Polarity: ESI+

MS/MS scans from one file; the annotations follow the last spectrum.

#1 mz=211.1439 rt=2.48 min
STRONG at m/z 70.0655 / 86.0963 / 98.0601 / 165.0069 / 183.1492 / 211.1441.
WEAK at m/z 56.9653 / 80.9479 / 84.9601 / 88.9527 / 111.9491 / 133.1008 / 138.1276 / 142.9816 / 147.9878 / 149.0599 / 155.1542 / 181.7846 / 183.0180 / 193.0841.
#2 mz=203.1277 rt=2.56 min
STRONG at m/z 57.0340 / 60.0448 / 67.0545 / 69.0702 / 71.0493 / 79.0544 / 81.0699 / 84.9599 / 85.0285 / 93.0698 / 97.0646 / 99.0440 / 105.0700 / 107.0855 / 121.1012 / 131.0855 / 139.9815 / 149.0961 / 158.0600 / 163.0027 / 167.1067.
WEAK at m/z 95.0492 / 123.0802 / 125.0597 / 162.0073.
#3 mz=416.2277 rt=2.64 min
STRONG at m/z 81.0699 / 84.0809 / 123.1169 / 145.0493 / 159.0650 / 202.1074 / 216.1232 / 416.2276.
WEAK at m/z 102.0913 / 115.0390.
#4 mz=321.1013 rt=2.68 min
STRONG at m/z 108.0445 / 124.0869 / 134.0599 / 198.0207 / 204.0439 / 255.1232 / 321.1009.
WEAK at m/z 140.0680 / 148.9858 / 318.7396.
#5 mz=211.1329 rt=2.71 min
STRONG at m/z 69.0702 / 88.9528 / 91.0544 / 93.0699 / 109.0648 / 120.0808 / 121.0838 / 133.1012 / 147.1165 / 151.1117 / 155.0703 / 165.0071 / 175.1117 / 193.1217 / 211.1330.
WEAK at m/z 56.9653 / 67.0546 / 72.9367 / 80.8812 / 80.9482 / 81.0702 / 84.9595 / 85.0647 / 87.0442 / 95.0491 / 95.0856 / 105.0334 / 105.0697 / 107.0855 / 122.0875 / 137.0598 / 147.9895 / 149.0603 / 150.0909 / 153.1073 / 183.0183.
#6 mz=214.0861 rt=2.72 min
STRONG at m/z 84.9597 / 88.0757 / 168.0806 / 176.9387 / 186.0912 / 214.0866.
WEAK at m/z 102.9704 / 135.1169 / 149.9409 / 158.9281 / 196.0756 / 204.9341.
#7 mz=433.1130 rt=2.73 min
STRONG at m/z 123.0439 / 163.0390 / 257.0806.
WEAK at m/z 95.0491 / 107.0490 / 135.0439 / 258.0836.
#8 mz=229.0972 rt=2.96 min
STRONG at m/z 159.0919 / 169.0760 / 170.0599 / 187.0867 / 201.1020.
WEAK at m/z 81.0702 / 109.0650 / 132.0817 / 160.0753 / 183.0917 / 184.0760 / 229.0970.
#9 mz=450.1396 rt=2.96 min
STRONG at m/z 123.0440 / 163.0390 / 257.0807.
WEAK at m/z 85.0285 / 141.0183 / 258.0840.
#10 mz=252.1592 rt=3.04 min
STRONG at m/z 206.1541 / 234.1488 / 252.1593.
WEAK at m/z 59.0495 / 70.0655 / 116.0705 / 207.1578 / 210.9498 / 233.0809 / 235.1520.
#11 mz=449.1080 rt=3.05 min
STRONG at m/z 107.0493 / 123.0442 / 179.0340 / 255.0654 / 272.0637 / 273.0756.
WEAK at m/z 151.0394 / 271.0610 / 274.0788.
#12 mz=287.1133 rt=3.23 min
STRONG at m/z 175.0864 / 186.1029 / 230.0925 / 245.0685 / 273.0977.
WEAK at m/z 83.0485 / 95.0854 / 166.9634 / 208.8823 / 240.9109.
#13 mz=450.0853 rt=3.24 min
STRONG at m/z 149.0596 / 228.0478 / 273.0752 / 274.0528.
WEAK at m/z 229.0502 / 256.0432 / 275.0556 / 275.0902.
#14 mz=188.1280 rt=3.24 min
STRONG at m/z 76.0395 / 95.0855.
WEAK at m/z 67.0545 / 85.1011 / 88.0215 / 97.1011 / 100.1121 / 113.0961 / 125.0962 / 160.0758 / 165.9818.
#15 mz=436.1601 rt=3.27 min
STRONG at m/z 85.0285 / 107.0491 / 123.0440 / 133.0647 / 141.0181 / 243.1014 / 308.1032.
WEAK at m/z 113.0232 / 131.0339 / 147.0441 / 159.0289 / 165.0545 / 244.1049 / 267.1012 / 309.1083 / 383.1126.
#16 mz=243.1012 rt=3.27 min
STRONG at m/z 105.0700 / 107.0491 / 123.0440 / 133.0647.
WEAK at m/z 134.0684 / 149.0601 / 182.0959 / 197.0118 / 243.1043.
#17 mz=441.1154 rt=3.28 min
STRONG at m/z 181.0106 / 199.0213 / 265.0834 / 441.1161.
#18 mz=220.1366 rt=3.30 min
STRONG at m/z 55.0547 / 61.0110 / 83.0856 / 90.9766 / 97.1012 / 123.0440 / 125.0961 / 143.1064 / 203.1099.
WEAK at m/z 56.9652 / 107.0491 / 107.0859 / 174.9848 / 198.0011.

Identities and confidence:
1 (211.1439): The ion is C11H19N2O2+. Likely class: Carboxylic acids and derivatives.
Structure candidates for C11H18N2O2 [M+H]+, most likely first: 0.23 Cyclo(proline-leucine), CC(C)CC1NC(=O)C2CCCN2C1=O; 0.77 not listed
Annotated peaks: 70.0655 = C4H8N+; 86.0963 = C5H12N+; 98.0601 = C5H8NO+; 133.1008 = C10H13+; 138.1276 = C9H16N+; 155.1542 = C9H19N2+; 183.1492 = C10H19N2O+; 211.1441 = C11H19N2O2+ (precursor)
2 (203.1277): Likely formula C10H18O4 ([M+H]+, ion C10H19O4+). Confidence 0.90.
Annotated peaks: 57.0340 = C3H5O+; 67.0545 = C5H7+; 69.0702 = C5H9+; 71.0493 = C4H7O+; 79.0544 = C6H7+; 81.0699 = C6H9+; 85.0285 = C4H5O2+; 93.0698 = C7H9+; 95.0492 = C6H7O+; 97.0646 = C6H9O+; 99.0440 = C5H7O2+; 105.0700 = C8H9+; 107.0855 = C8H11+; 121.1012 = C9H13+; 123.0802 = C8H11O+; 125.0597 = C7H9O2+; 131.0855 = C10H11+; 149.0961 = C10H13O+; 167.1067 = C10H15O2+
3 (416.2277): Likely formula C20H33NO8 ([M+H]+, ion C20H34NO8+). Confidence 0.96.
Annotated peaks: 81.0699 = C6H9+; 84.0809 = C5H10N+; 102.0913 = C5H12NO+; 115.0390 = C5H7O3+; 123.1169 = C9H15+; 145.0493 = C6H9O4+; 159.0650 = C7H11O4+; 202.1074 = C9H16NO4+; 216.1232 = C10H18NO4+; 416.2276 = C20H34NO8+ (precursor)
4 (321.1013): [M+H]+ of C14H16N4O3S: N4-Acetylsulfamethazine, CC(=O)Nc1ccc(S(=O)(=O)Nc2nc(C)cc(C)n2)cc1. Likely class: Benzene and substituted derivatives.
Structure candidates for C14H16N4O3S [M+H]+, most likely first: 0.98 N4-Acetylsulfamethazine, CC(=O)Nc1ccc(S(=O)(=O)Nc2nc(C)cc(C)n2)cc1; 0.02 not listed
Annotated peaks: 108.0445 = C6H6NO+; 124.0869 = C6H10N3+ from *Nc1nc(C)cc(C)n1; 134.0599 = C8H8NO+ from *c1ccc(NC(C)=O)cc1; 198.0207 = C6H6N4O2S+•; 204.0439 = C6H10N3O3S+; 255.1232 = C14H15N4O+; 321.1009 = C14H17N4O3S+ (precursor)
5 (211.1329): Formula C12H18O3, ion [M+H]+. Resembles Jasmonic acid (CCC=CCC1C(=O)CCC1CC(=O)O) but not peak for peak; possibly an isomer. Compound class: Lipids and lipid-like molecules / Fatty Acyls.
Annotated peaks: 69.0702 = C5H9+; 81.0702 = C6H9+; 91.0544 = C7H7+; 93.0699 = C7H9+; 105.0697 = C8H9+; 107.0855 = C8H11+; 109.0648 = C7H9O+; 133.1012 = C10H13+; 137.0598 = C8H9O2+; 147.1165 = C11H15+; 151.1117 = C10H15O+; 155.0703 = C8H11O3+; 193.1217 = C12H17O2+; 211.1330 = C12H19O3+ (precursor)
6 (214.0861): Likely formula C13H11NO2 ([M+H]+, ion C13H12NO2+). Confidence 0.96.
Annotated peaks: 168.0806 = C12H10N+; 186.0912 = C12H12NO+; 196.0756 = C13H10NO+; 214.0866 = C13H12NO2+ (precursor)
7 (433.1130): The ion is C21H21O10+. Likely class: Isoflavonoids.
Annotated peaks: 95.0491 = C6H7O+; 107.0490 = C7H7O+; 123.0439 = C7H7O2+; 135.0439 = C8H7O2+; 163.0390 = C9H7O3+; 257.0806 = C15H13O4+
8 (229.0972): The ion is C13H13N2O2+. Likely class: Carboxylic acids and derivatives.
Annotated peaks: 81.0702 = C6H9+; 109.0650 = C7H9O+; 132.0817 = C9H10N+; 159.0919 = C10H11N2+; 160.0753 = C10H10NO+; 169.0760 = C11H9N2+; 170.0599 = C11H8NO+; 183.0917 = C12H11N2+; 184.0760 = C12H10NO+; 187.0867 = C11H11N2O+; 201.1020 = C12H13N2O+; 229.0970 = C13H13N2O2+ (precursor)
9 (450.1396): Likely formula C21H20O10 ([M+NH4]+, ion C21H24NO10+). Likely class: Isoflavonoids. Confidence 0.99.
Structure candidates for C21H20O10 [M+NH4]+, most likely first: 0.18 O=C1c2ccc(O)cc2OCC1c1ccc(OC2OC(C(=O)O)C(O)C(O)C2O)cc1 (in silico); 0.11 Dihydrodaidzein 7-O-glucuronide, O=C1c2ccc(OC3OC(C(=O)O)C(O)C(O)C3O)cc2OCC1c1ccc(O)cc1; 0.71 not listed
Annotated peaks: 85.0285 = C4H5O2+; 123.0440 = C7H7O2+; 141.0183 = C6H5O4+; 163.0390 = C9H7O3+; 257.0807 = C15H13O4+
10 (252.1592): Likely formula C14H21NO3 ([M+H]+, ion C14H22NO3+). Confidence 0.91.
Structure candidates for C14H21NO3 [M+H]+, most likely first: 0.10 CC(C)CC(NCCc1ccc(O)cc1)C(=O)O; 0.06 8-(5-hydroxy-6-methyl-2-pyridinyl)octanoic acid, Cc1nc(CCCCCCCC(=O)O)ccc1O; 0.05 2-[(2-hydroxy-2-phenylethyl)amino]-4-methylpentanoic acid, CC(C)CC(NCC(O)c1ccccc1)C(=O)O; 0.79 not listed
Annotated peaks: 59.0495 = C3H7O+; 70.0655 = C4H8N+; 116.0705 = C5H10NO2+; 206.1541 = C13H20NO+; 234.1488 = C14H20NO2+; 252.1593 = C14H22NO3+ (precursor)
11 (449.1080): The ion is C21H21O11+. Confidence 0.99.
Annotated peaks: 107.0493 = C7H7O+; 123.0442 = C7H7O2+; 151.0394 = C8H7O3+; 179.0340 = C9H7O4+; 255.0654 = C15H11O4+; 271.0610 = C15H11O5+; 273.0756 = C15H13O5+
12 (287.1133): Likely formula C14H14N4O3 ([M+H]+, ion C14H15N4O3+). Likely class: Pteridines and derivatives. Confidence 0.92.
Structure candidates for C14H14N4O3 [M+H]+, most likely first: 0.32 10-(methoxymethyl)-7,8-dimethylbenzo[g]pteridine-2,4-dione, COCn1c2nc(=O)[nH]c(=O)c-2nc2cc(C)c(C)cc21; 0.08 10-(2-hydroxyethyl)-7,8-dimethylbenzo[g]pteridine-2,4-dione, Cc1cc2nc3c(=O)[nH]c(=O)nc-3n(CCO)c2cc1C; 0.04 COCn1c(=O)nc(O)c2nc3cc(C)c(C)cc3nc21 (in silico); 0.03 Cc1cc2c(cc1C)[n+]([O-])c1c(=O)n(C)c(=O)nc-1n2C; 0.53 not listed
Annotated peaks: 83.0485 = C5H7O+; 95.0854 = C7H11+; 175.0864 = C10H11N2O+; 186.1029 = C11H12N3+; 230.0925 = C12H12N3O2+; 273.0977 = C13H13N4O3+
13 (450.0853): Formula only (level 4): ion C20H20NO9S+; adduct uncertain.
Annotated peaks: 149.0596 = C9H9O2+; 228.0478 = C13H10NOS+; 256.0432 = C14H10NO2S+; 273.0752 = C15H13O5+; 274.0528 = C14H12NO3S+; 275.0902 = C15H15O5+
14 (188.1280): Likely formula C9H17NO3 ([M+H]+, ion C9H18NO3+). Likely class: Carboxylic acids and derivatives. Confidence 0.99.
Structure candidates for C9H17NO3 [M+H]+, most likely first: 0.47 N-Heptanoylglycine, CCCCCCC(=O)NCC(=O)O; 0.14 4-methylhexanoylglycine, CCC(C)CCC(=O)NCC(=O)O; 0.04 CC(C)CCCC(=O)NCC(=O)O (in silico); 0.35 not listed
Annotated peaks: 67.0545 = C5H7+; 76.0395 = C2H6NO2+; 85.1011 = C6H13+; 95.0855 = C7H11+; 97.1011 = C7H13+; 100.1121 = C6H14N+; 113.0961 = C7H13O+; 125.0962 = C8H13O+
15 (436.1601): Likely formula C21H22O9 ([M+NH4]+, ion C21H26NO9+). Likely class: Isoflavonoids. Confidence 0.99.
Structure candidates for C21H22O9 [M+NH4]+, most likely first: 0.27 Equol 7-O-glucuronide, O=C(O)C1OC(Oc2ccc3c(c2)OCC(c2ccc(O)cc2)C3)C(O)C(O)C1O; 0.09 Equol 4'-O-glucuronide, O=C(O)C1OC(Oc2ccc(C3COc4cc(O)ccc4C3)cc2)C(O)C(O)C1O; 0.64 not listed
Annotated peaks: 85.0285 = C4H5O2+; 107.0491 = C7H7O+; 113.0232 = C5H5O3+; 123.0440 = C7H7O2+; 131.0339 = C5H7O4+; 133.0647 = C9H9O+; 141.0181 = C6H5O4+; 147.0441 = C9H7O2+; 159.0289 = C6H7O5+; 165.0545 = C9H9O3+; 243.1014 = C15H15O3+; 267.1012 = C17H15O3+; 308.1032 = C19H16O4+•; 383.1126 = C21H19O7+
16 (243.1012): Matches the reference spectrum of Equol. Formula C15H14O3, ion [M+H]+, structure Oc1ccc(C2COc3cc(O)ccc3C2)cc1. (Phenylpropanoids and polyketides > Isoflavonoids) Co-elutes with 15, which gives this ion as a fragment: possibly formed in the source.
Annotated peaks: 105.0700 = C8H9+; 107.0491 = C7H7O+ hydroxybenzyl; 123.0440 = C7H7O2+; 133.0647 = C9H9O+; 149.0601 = C9H9O2+ from *C1COc2cc(O)ccc2C1; 243.1043 = C15H15O3+ (precursor)
17 (441.1154): Likely formula C21H22O9 ([M+Na]+, ion C21H22NaO9+).
Structure candidates for C21H22O9 [M+Na]+, most likely first: 0.12 Equol 4'-O-glucuronide, O=C(O)C1OC(Oc2ccc(C3COc4cc(O)ccc4C3)cc2)C(O)C(O)C1O; 0.10 Equol 7-O-glucuronide, O=C(O)C1OC(Oc2ccc3c(c2)OCC(c2ccc(O)cc2)C3)C(O)C(O)C1O; 0.78 not listed
Annotated peaks: 181.0106 = C6H6NaO5+; 199.0213 = C6H8NaO6+; 265.0834 = C15H14NaO3+; 441.1161 = C21H22NaO9+ (precursor)
18 (220.1366): The ion is C10H22NO2S+. Likely class: Lactones. Confidence 0.96.
Annotated peaks: 55.0547 = C4H7+; 61.0110 = C2H5S+; 83.0856 = C6H11+; 97.1012 = C7H13+; 107.0491 = C7H7O+; 107.0859 = C8H11+; 125.0961 = C8H13O+; 143.1064 = C8H15O2+; 203.1099 = C10H19O2S+
